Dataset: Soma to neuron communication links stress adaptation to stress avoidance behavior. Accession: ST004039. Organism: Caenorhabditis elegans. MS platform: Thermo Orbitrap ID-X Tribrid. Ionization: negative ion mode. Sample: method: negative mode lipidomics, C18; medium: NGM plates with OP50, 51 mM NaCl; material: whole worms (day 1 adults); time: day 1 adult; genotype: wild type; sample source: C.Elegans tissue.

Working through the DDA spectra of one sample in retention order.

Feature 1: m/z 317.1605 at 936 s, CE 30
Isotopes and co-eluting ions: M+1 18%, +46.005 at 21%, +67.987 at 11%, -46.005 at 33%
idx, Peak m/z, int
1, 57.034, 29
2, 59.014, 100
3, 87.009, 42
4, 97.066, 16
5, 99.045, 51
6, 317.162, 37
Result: Best ion formula, uncertain: C15H25O7-.
Peak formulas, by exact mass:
- 57.034 C3H5O-
- 59.014 C2H3O2-
- 87.009 C3H3O3-
- 97.066 C6H9O-
- 99.045 C5H7O2-
- 317.162 C15H25O7- (precursor)

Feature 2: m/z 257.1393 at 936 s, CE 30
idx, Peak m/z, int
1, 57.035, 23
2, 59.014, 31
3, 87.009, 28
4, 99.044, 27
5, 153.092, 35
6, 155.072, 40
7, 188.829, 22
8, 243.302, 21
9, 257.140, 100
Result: Composition C13H21O5-; not identified further.
Peak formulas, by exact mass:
- 57.035 C3H5O-
- 59.014 C2H3O2- (C11H18O3 lost)
- 87.009 C3H3O3- (C10H18O2 lost)
- 99.044 C5H7O2- (C8H14O3 lost)
- 153.092 C9H13O2- (C4H8O3 lost)
- 155.072 C8H11O3- (C5H10O2 lost)
- 257.140 C13H21O5- (precursor)

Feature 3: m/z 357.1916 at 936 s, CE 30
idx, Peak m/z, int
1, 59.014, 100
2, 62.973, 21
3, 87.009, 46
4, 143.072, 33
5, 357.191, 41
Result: Composition C18H29O7-; not identified further.
Peak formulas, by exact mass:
- 59.014 C2H3O2-
- 87.009 C3H3O3-
- 143.072 C7H11O3-
- 357.191 C18H29O7- (precursor)
